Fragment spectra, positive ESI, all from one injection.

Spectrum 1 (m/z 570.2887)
229.119: 100 [C10H17N2O4+], 286.141: 21, 127.087: 21 [C6H11N2O+], 129.102: 15 [C6H13N2O+],
155.082: 13 [C7H11N2O2+], 101.071: 13 [C4H9N2O+], 84.044: 11 [C4H6NO+], 132.066: 9 [C5H10NO3+],
414.199: 7 [C17H28N5O7+ (loss of C7H12N2O2)], 342.178: 6 [C14H24N5O5+], 285.156: 6 [C12H21N4O4+], 396.188: 5 [C17H26N5O6+ (loss of C7H14N2O3)],
266.114: 5, 157.097: 4 [C7H13N2O2+], 186.088: 4, 283.141: 4,
168.077: 3, 397.172: 3, 439.231: 2, 570.291: 2 [precursor],
394.209: 2, 295.142: 2, 267.146: 2, 323.136: 2,
313.151: 2, 250.119: 2, 169.061: 2, 297.156: 1,
268.130: 1, 283.177: 1, 325.151: 1, 324.168: 1,
238.119: 1
What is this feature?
Ion C24H40N7O9+, likely [M+H]+ of C24H39N7O9; structure open. (p = 0.99). RT = 106 s

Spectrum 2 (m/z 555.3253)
555.324: 100 [precursor], 425.215: 28 [C18H29N6O6+ (loss of C6H14N2O)], 255.145: 26 [C11H19N4O3+], 212.140: 21 [C10H18N3O2+],
312.167: 15 [C13H22N5O4+], 86.060: 14 [C4H8NO+], 175.119: 13 [C6H15N4O2+], 272.171: 12 [C11H22N5O3+],
229.119: 11 [C10H17N2O4+], 199.144: 11 [C10H19N2O2+], 127.087: 10 [C6H11N2O+], 115.087: 10 [C5H11N2O+],
171.077: 9 [C7H11N2O3+], 382.209: 8 [C17H28N5O5+ (loss of C7H15N3O2)], 329.194: 8 [C13H25N6O4+], 285.156: 7,
227.139: 7 [C11H19N2O3+], 442.241: 7 [C18H32N7O6+ (loss of C6H11NO)], 537.313: 7 [C24H41N8O6+ (loss of H2O)], 538.298: 7 [C24H40N7O7+ (loss of NH3)],
86.096: 6 [C5H12N+], 158.092: 6 [C6H12N3O2+], 266.151: 6 [C13H20N3O3+], 269.161: 6 [C12H21N4O3+],
155.082: 5 [C7H11N2O2+], 271.140: 5 [C11H19N4O4+], 140.082: 4 [C6H10N3O+], 368.230: 4 [C17H30N5O4+ (loss of C7H13N3O3)],
116.070: 4 [C5H10NO2+], 215.114: 4 [C8H15N4O3+], 112.087: 4 [C5H10N3+], 408.188: 3 [C18H26N5O6+ (loss of C6H17N3O)],
399.188: 3 [C17H27N4O7+ (loss of C7H16N4)], 114.055: 3 [C5H8NO2+], 284.161: 3, 157.109: 3 [C6H13N4O+]
What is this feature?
Ion C24H43N8O7+, likely [M+H]+ of C24H42N8O7; structure open. Likely class: Polypeptides. (p = 0.97). RT = 107 s

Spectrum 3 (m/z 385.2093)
70.065: 100 [C4H8N+], 229.119: 68 [C10H17N2O4+ (loss of C7H12N2O2)], 127.087: 24 [C6H11N2O+], 132.066: 16 [C5H10NO3+],
155.082: 10 [C7H11N2O2+], 72.081: 8 [C4H10N+], 286.140: 7 [C12H20N3O5+ (loss of C5H9NO)], 157.097: 2,
254.150: 1, 129.102: 1, 86.060: 1
Identity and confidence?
Ion C17H29N4O6+, likely [M+H]+ of C17H28N4O6; structure open. (p = 0.99). RT = 99 s.
Ranked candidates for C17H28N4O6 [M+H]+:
  0.19 CC(C)C(N)C(=O)NCC(=O)N1CCCC1C(=O)N1CC(O)CC1C(=O)O (in silico)
  0.81 something else

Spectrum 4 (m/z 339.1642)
339.164: 100 [precursor], 236.137: 49 [C10H19N3NaO2+ (loss of C3H5NO3)], 282.143: 42 [C11H21N3NaO4+ (loss of C2H3NO)], 211.106: 15 [C8H16N2NaO3+ (loss of C5H8N2O2)],
264.132: 14 [C11H19N3NaO3+ (loss of C2H5NO2)], 192.111: 11 [C8H15N3NaO+ (loss of C5H9NO4)], 165.100: 10 [C7H14N2NaO+ (loss of C6H10N2O4)], 169.058: 9 [C5H10N2NaO3+ (loss of C8H14N2O2)],
112.037: 6 [C3H7NNaO2+], 70.065: 5 [C4H8N+], 143.118: 5 [C7H15N2O+ (loss of C6H9N2NaO4)], 193.095: 3 [C8H14N2NaO2+ (loss of C5H10N2O3)],
304.127: 3, 98.021: 3 [C2H5NNaO2+], 246.121: 3 [C11H17N3NaO2+ (loss of C2H7NO3)], 220.142: 2,
86.096: 2, 235.106: 1, 179.043: 1, 110.071: 1,
321.153: 1, 176.068: 1, 97.037: 1, 175.119: 1,
137.071: 1, 121.064: 1, 72.081: 1, 155.043: 1,
86.060: 1, 247.105: 1
Annotation?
Ion C13H24N4NaO5+, likely [M+Na]+ of C13H24N4O5; structure open. Likely class: Polypeptides. (p = 0.99). RT = 109 s

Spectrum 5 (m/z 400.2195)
70.065: 100 [C4H8N+], 244.129: 48 [C10H18N3O4+ (loss of C7H12N2O2)], 127.087: 24 [C6H11N2O+], 169.097: 21 [C8H13N2O2+],
141.102: 21 [C7H13N2O+], 155.081: 15 [C7H11N2O2+], 301.151: 11 [C12H21N4O5+ (loss of C5H9NO)], 72.081: 8 [C4H10N+],
226.119: 8 [C10H16N3O3+ (loss of C7H14N2O3)], 297.192: 4 [C14H25N4O3+ (loss of C3H5NO3)], 254.150: 3, 115.087: 3,
147.076: 3, 325.187: 3, 198.124: 3, 157.097: 2,
129.102: 1, 400.219: 1 [precursor]
Annotation?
Ion C17H30N5O6+, likely [M+H]+ of C17H29N5O6; structure open. Likely class: Polypeptides. (p = 0.99). RT = 105 s.
Ranked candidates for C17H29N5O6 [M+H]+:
  0.20 CC(NC(=O)C1CCCN1C(=O)CNC(=O)C(N)C(C)C)C(=O)NCC(=O)O (in silico)
  0.80 something else

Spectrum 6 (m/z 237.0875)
146.060: 100 [C9H8NO+ (loss of C2H5NO3)], 136.076: 87 [C8H10NO+ (loss of C3H3NO3)], 94.065: 68 [C6H8N+ (loss of C5H5NO4)], 118.065: 52 [C8H8N+ (loss of C3H5NO4)],
174.055: 40 [C10H8NO2+ (loss of CH5NO2)], 120.044: 22 [C7H6NO+ (piece *c1ccccc1NC=O)], 150.055: 19 [C8H8NO2+ (piece *C(=O)c1ccccc1NC=O)], 99.008: 19 [C4H3O3+ (loss of C7H10N2O)],
104.050: 16 [C7H6N+ (loss of C4H7NO4)], 132.045: 13 [C8H6NO+ (loss of C3H7NO3)], 192.066: 13 [C10H10NO3+ (loss of CH3NO)], 74.024: 9 [C2H4NO2+ (loss of C9H9NO2)],
202.050: 5 [C11H8NO3+ (loss of H2O + NH3)], 148.039: 5 [C8H6NO2+ (piece *C(=O)c1ccccc1NC=O)], 164.071: 4 [C9H10NO2+ (piece *CC(=O)c1ccccc1NC=O)], 91.054: 4 [C7H7+ (loss of C4H6N2O4)],
122.060: 2 [C7H8NO+ (piece *c1ccccc1NC=O)], 156.045: 2 [C10H6NO+ (loss of CH7NO3)], 130.065: 2 [C9H8N+ (loss of C2H5NO4)], 163.087: 2 [C9H11N2O+ (loss of C2H2O3)],
71.013: 1 [C3H3O2+ (loss of C8H10N2O2)], 110.071: 1
Identity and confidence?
C11H12N2O4, seen as [M+H]+. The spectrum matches Formylkynurenine, NC(CC(=O)c1ccccc1NC=O)C(=O)O (MSI level 2). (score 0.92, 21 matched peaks). RT = 106 s

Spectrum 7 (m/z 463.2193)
229.118: 100 [C10H17N2O4+], 235.108: 66 [C12H15N2O3+], 207.113: 64 [C11H15N2O2+], 205.097: 48 [C11H13N2O2+],
70.065: 43 [C4H8N+], 150.091: 25 [C9H12NO+], 364.150: 19 [C17H22N3O6+ (loss of C5H9NO)], 132.065: 16 [C5H10NO3+],
86.096: 9 [C5H12N+], 233.092: 9 [C12H13N2O3+], 108.044: 7 [C6H6NO+], 463.218: 4 [precursor],
84.081: 3, 87.100: 2, 371.100: 2, 179.118: 2,
167.082: 2, 251.101: 2, 96.044: 2, 327.110: 2,
143.118: 1, 81.034: 1, 207.090: 1, 332.161: 1,
181.134: 1, 265.103: 1, 350.171: 1, 218.086: 1,
166.086: 1, 181.098: 1, 106.050: 1, 389.105: 1
Identity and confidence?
The ion is C22H31N4O7+. (p = 0.93). RT = 109 s

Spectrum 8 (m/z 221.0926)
107.049: 100 [C7H7O+ (loss of C4H6N2O2)], 136.076: 16 [C8H10NO+ (loss of C3H3NO2)], 115.050: 10 [C4H7N2O2+ (loss of C7H6O)], 119.049: 3,
73.040: 3, 147.044: 2, 148.076: 2, 91.054: 2
Identity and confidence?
The ion is C11H13N2O3+. Likely class: Carboxylic acids and derivatives. (p = 1.00). RT = 103 s

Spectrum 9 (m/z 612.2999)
229.121: 100 [C11H13N6+], 127.087: 18 [C6H11N2O+], 286.143: 17 [C17H20NO3+], 454.235: 15,
366.181: 14, 155.083: 12, 384.193: 9 [C21H26N3O4+], 132.067: 8 [C5H10NO3+],
256.132: 7, 226.121: 6, 481.246: 6, 327.170: 5 [C19H23N2O3+],
238.121: 4, 463.235: 4, 299.175: 4, 115.087: 3,
309.159: 3, 255.148: 3, 141.103: 3, 169.099: 3,
409.224: 3, 229.093: 2, 229.080: 2, 187.109: 2,
192.067: 2, 268.133: 2, 322.155: 2, 367.165: 2,
357.181: 2, 171.078: 2, 283.143: 2, 86.061: 2,
272.165: 2, 282.148: 2, 338.186: 2, 425.219: 2
Identity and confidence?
Ion C26H42N7O10+, likely [M+H]+ of C26H41N7O10; structure open. Likely class: Polypeptides. (p = 0.96). RT = 108 s

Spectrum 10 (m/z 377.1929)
200.128: 100 [C10H18NO3+ (loss of C6H11NO5)], 164.107: 24 [C10H14NO+], 132.066: 21 [C5H10NO3+], 323.161: 19 [C16H23N2O5+ (loss of 3 H2O)],
182.118: 13 [C10H16NO2+ (loss of C6H13NO6)], 341.171: 12 [C16H25N2O6+ (loss of 2 H2O)], 218.139: 11 [C10H20NO4+ (loss of C6H9NO4)], 86.096: 9 [C5H12N+],
166.123: 8 [C10H16NO+], 245.150: 6 [C11H21N2O4+ (loss of C5H8O4)], 81.034: 5 [C5H5O+], 186.076: 5 [C8H12NO4+ (loss of C8H17NO4)],
210.113: 4 [C11H16NO3+ (loss of C5H13NO5)], 128.107: 4, 210.077: 3, 228.087: 3,
86.060: 3, 359.182: 3, 98.097: 3, 144.066: 2,
135.081: 2, 96.044: 2, 108.044: 2, 68.050: 2,
126.055: 2, 99.044: 1, 117.070: 1, 130.050: 1,
114.055: 1, 140.071: 1, 143.118: 1
Which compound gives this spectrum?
Ion C16H29N2O8+, likely [M+H]+ of C16H28N2O8; structure open. (p = 0.81). RT = 103 s

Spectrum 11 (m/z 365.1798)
294.143: 100 [C12H21N3NaO4+ (loss of C3H5NO)], 365.180: 69 [precursor], 197.090: 56 [C7H14N2NaO3+ (loss of C8H12N2O2)], 138.053: 8 [C5H9NNaO2+],
209.090: 5 [C8H14N2NaO3+ (loss of C7H12N2O2)], 195.074: 4 [C7H12N2NaO3+ (loss of C8H14N2O2)], 70.065: 3, 266.111: 3,
205.059: 2, 258.122: 2, 115.087: 1
What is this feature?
Ion C15H26N4NaO5+, likely [M+Na]+ of C15H26N4O5; structure open. Likely class: Polypeptides. (p = 0.97). RT = 105 s.
Ranked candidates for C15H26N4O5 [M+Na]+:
  0.22 CC(NC(=O)C1CCCN1C(=O)CNC(=O)C(N)C(C)C)C(=O)O (in silico)
  0.78 something else

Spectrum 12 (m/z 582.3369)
582.337: 100 [precursor], 127.087: 60 [C6H11N2O+], 229.119: 55, 312.168: 46,
155.082: 32 [C7H11N2O2+], 255.146: 28 [C11H19N4O3+], 215.115: 14 [C8H15N4O3+], 115.087: 10 [C5H11N2O+],
212.140: 10 [C10H18N3O2+], 369.190: 9, 269.161: 8 [C12H21N4O3+], 175.120: 8 [C6H15N4O2+],
286.141: 8, 226.120: 8 [C10H16N3O3+], 236.140: 7 [C12H18N3O2+], 311.174: 6 [C15H19N8+],
169.134: 6 [C9H17N2O+], 132.066: 6 [C5H10NO3+], 272.173: 6, 152.082: 6 [C7H10N3O+],
136.076: 6 [C8H10NO+], 295.142: 6 [C14H15N8+], 454.233: 5, 158.093: 5 [C6H12N3O2+],
329.194: 5 [C13H25N6O4+], 565.309: 5 [C25H41N8O7+ (loss of NH3)], 172.108: 4 [C7H14N3O2+], 140.082: 4 [C6H10N3O+],
354.178: 4 [C15H24N5O5+], 213.124: 4 [C10H17N2O3+], 254.150: 4 [C12H20N3O3+], 294.157: 4 [C13H20N5O3+],
451.231: 3 [C20H31N6O6+ (loss of C5H13N3O)], 239.105: 3, 263.140: 3 [C14H19N2O3+], 157.109: 3 [C6H13N4O+]
Which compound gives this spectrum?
Ion C25H44N9O7+, likely [M+H]+ of C25H43N9O7; structure open. Likely class: Polypeptides. (p = 0.99). RT = 100 s

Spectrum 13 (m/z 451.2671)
110.071: 100 [C5H8N3+], 235.119: 32 [C11H15N4O2+], 336.203: 31 [C16H26N5O3+ (loss of C5H9NO2)], 253.130: 19 [C11H17N4O3+ (loss of C10H18N2O2)],
70.065: 19 [C4H8N+], 72.081: 12 [C4H10N+], 156.077: 10 [C6H10N3O2+], 171.149: 7 [C9H19N2O+],
318.193: 7 [C16H24N5O2+ (loss of C5H11NO3)], 127.087: 6 [C6H11N2O+], 451.265: 6 [precursor], 116.071: 6 [C5H10NO2+],
208.108: 5 [C10H14N3O2+], 237.135: 5 [C11H17N4O2+], 250.163: 4, 265.130: 3,
283.103: 3, 292.214: 3, 86.097: 3, 130.065: 2,
155.081: 2, 220.108: 2, 166.054: 2, 132.065: 2,
226.084: 2, 267.100: 2, 122.072: 2, 228.102: 2,
186.112: 2, 244.130: 2, 198.088: 2, 138.067: 2,
354.214: 2, 199.143: 2, 164.118: 2, 262.108: 2
Annotation?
Ion C21H35N6O5+, likely [M+H]+ of C21H34N6O5; structure open. Likely class: Polypeptides. (p = 0.98). RT = 104 s.
Ranked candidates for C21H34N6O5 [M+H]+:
  0.20 CC(C)C(N)C(=O)NC(C(=O)NC(Cc1cnc[nH]1)C(=O)N1CCCC1C(=O)O)C(C)C (in silico)
  0.80 something else

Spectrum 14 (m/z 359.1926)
189.087: 100 [C7H13N2O4+ (loss of C8H14N2O2)], 86.060: 68 [C4H8NO+], 143.118: 16 [C7H15N2O+], 86.096: 15 [C5H12N+],
68.049: 5 [C4H6N+]
Which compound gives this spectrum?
Ion C15H27N4O6+, likely [M+H]+ of C15H26N4O6; structure open. (p = 1.00). RT = 110 s.
Ranked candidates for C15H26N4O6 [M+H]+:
  0.10 CC(C)CC(NC(=O)CN)C(=O)N1CC(O)CC1C(=O)NCC(=O)O (in silico)
  0.04 CCC(C)C(NC(=O)CN)C(=O)N1CC(O)CC1C(=O)NCC(=O)O (in silico)
  0.86 something else

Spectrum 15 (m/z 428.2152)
70.065: 100 [C4H8N+], 127.087: 62 [C6H11N2O+], 116.071: 47 [C5H10NO2+], 173.093: 42 [C7H13N2O3+],
256.130: 25 [C11H18N3O4+ (loss of C7H12N2O3)], 155.082: 24 [C7H11N2O2+], 84.045: 21 [C4H6NO+], 255.146: 16 [C11H19N4O3+ (loss of C7H11NO4)],
295.141: 12 [C13H19N4O4+ (loss of C5H11NO3)], 313.152: 11 [C13H21N4O5+ (loss of C5H9NO2)], 141.066: 10 [C6H9N2O2+], 312.168: 9 [C13H22N5O4+ (loss of C5H8O3)],
175.120: 9 [C6H15N4O2+], 210.124: 8 [C10H16N3O2+], 220.109: 7 [C11H14N3O2+], 211.108: 7 [C10H15N2O3+],
238.119: 6 [C11H16N3O3+ (loss of C7H14N2O4)], 74.060: 6 [C3H8NO+], 194.093: 6 [C9H12N3O2+], 115.087: 5 [C5H11N2O+],
269.125: 5 [C11H17N4O4+ (loss of C7H13NO3)], 140.082: 5 [C6H10N3O+], 158.093: 5 [C6H12N3O2+], 199.108: 5 [C9H15N2O3+],
72.081: 4 [C4H10N+], 171.113: 4 [C8H15N2O2+], 113.071: 4 [C5H9N2O+], 212.140: 4 [C10H18N3O2+],
159.077: 4, 215.115: 4, 274.141: 3, 181.098: 3,
428.213: 3 [precursor], 139.087: 3, 187.072: 3, 137.071: 2
What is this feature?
Ion C18H30N5O7+, likely [M+H]+ of C18H29N5O7; structure open. Likely class: Polypeptides. (p = 0.97). RT = 99 s.
Ranked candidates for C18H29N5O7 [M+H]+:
  0.18 CC(O)C(NC(=O)C1CCCN1C(=O)CN)C(=O)NCC(=O)N1CCCC1C(=O)O (in silico)
  0.82 something else

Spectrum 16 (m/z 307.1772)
195.088: 100 [C8H11N4O2+ (loss of C7H12O)], 122.071: 57 [C6H8N3+ (loss of C9H15NO3)], 307.177: 47 [precursor], 167.093: 44 [C7H11N4O+ (loss of C8H12O2)],
110.071: 36 [C5H8N3+ (loss of C10H15NO3)], 150.066: 23 [C7H8N3O+ (loss of C8H15NO2)], 178.061: 14 [C8H8N3O2+ (loss of C7H15NO)], 222.161: 10 [C12H20N3O+ (loss of C3H3NO2)],
279.182: 9 [C14H23N4O2+ (loss of CO)], 95.086: 6 [C7H11+], 113.096: 6 [C7H13O+ (loss of C8H10N4O2)], 234.161: 6 [C13H20N3O+ (loss of C2H3NO2)],
166.061: 4, 95.060: 4, 82.053: 4, 194.142: 3,
134.071: 2, 83.060: 2, 290.151: 2, 289.166: 1,
262.155: 1, 81.045: 1, 138.066: 1, 70.065: 1,
121.040: 1
Best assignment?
Ion C15H23N4O3+, likely [M+H]+ of C15H22N4O3; structure open. (p = 0.75). RT = 106 s

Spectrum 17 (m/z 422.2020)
422.201: 100 [precursor], 319.174: 41 [C14H24N4NaO3+ (loss of C3H5NO3)], 365.179: 35 [C15H26N4NaO5+ (loss of C2H3NO)], 294.143: 31 [C12H21N3NaO4+ (loss of C5H8N2O2)],
266.111: 10 [C10H17N3NaO4+ (loss of C7H12N2O2)], 323.133: 5 [C12H20N4NaO5+ (loss of C5H9NO)], 347.169: 5 [C15H24N4NaO4+ (loss of C2H5NO2)], 197.090: 5 [C7H14N2NaO3+],
70.065: 5 [C4H8N+], 275.148: 3, 151.050: 2 [C7H7N2O2+], 255.145: 2 [C11H19N4O3+ (loss of C6H10NNaO3)],
209.090: 1, 294.112: 1, 255.098: 1, 303.179: 1,
333.118: 1, 220.107: 1, 248.137: 1, 138.053: 1,
86.097: 1, 248.101: 1, 205.059: 1, 110.071: 1,
378.212: 1, 351.162: 1, 164.107: 1, 98.021: 1,
264.096: 1, 200.128: 1, 223.070: 1, 221.129: 1,
376.196: 1, 179.043: 1, 120.081: 1
Annotation?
Ion C17H29N5NaO6+, likely [M+Na]+ of C17H29N5O6; structure open. Likely class: Polypeptides. (p = 0.98). RT = 105 s.
Ranked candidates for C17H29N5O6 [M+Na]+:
  0.21 CC(NC(=O)C1CCCN1C(=O)CNC(=O)C(N)C(C)C)C(=O)NCC(=O)O (in silico)
  0.79 something else

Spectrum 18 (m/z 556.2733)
187.107: 100 [C8H15N2O3+], 244.129: 42 [C10H18N3O4+], 127.086: 36 [C6H11N2O+], 370.173: 35 [C15H24N5O6+ (loss of C8H14N2O3)],
428.216: 35, 312.167: 28 [C13H22N5O4+], 255.145: 27 [C11H19N4O3+], 286.177: 26,
352.162: 26 [C15H22N5O5+], 155.081: 23 [C7H11N2O2+], 115.086: 23 [C5H11N2O+], 224.103: 22 [C10H14N3O3+],
295.141: 17 [C13H19N4O4+], 157.097: 17 [C7H13N2O2+], 242.114: 16 [C10H16N3O4+], 183.149: 16 [C10H19N2O+],
72.080: 15 [C4H10N+], 167.081: 11 [C8H11N2O2+], 313.152: 11 [C13H21N4O5+], 185.092: 10 [C8H13N2O3+],
212.139: 8 [C10H18N3O2+], 285.157: 8 [C12H21N4O4+], 226.119: 7 [C10H16N3O3+], 229.118: 7 [C10H17N2O4+],
211.144: 7 [C11H19N2O2+], 172.108: 7 [C7H14N3O2+], 215.114: 6 [C8H15N4O3+], 268.129: 6 [C12H18N3O4+],
341.147: 6 [C14H21N4O6+], 175.119: 6 [C6H15N4O2+], 426.219: 6 [C15H32N5O9+ (loss of C8H6N2)], 342.178: 5 [C14H24N5O5+],
410.205: 5 [C18H28N5O6+ (loss of C5H10N2O3)], 255.110: 5 [C10H15N4O4+], 158.092: 5 [C6H12N3O2+], 331.162: 5 [C13H23N4O6+]
What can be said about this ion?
Ion C23H38N7O9+, likely [M+H]+ of C23H37N7O9; structure open. Likely class: Polypeptides. (p = 0.92). RT = 104 s.
Ranked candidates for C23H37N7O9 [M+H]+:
  0.11 CC(N)C(=O)NCC(=O)N1CCCC1C(=O)NC(CO)C(=O)NCC(=O)N1CCCC1C(=O)NC(C)C(=O)O (in silico)
  0.89 something else

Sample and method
Source: Burkholderia
MS platform: Orbitrap ID-X
Preparation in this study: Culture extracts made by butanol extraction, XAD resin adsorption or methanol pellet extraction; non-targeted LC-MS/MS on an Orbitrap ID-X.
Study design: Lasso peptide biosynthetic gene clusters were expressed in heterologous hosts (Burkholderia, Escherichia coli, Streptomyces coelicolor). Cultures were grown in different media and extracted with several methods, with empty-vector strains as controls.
Medium: 2S4G
Extract: butanol
Method: Orbitrap ID-X LC-MS/MS
Title: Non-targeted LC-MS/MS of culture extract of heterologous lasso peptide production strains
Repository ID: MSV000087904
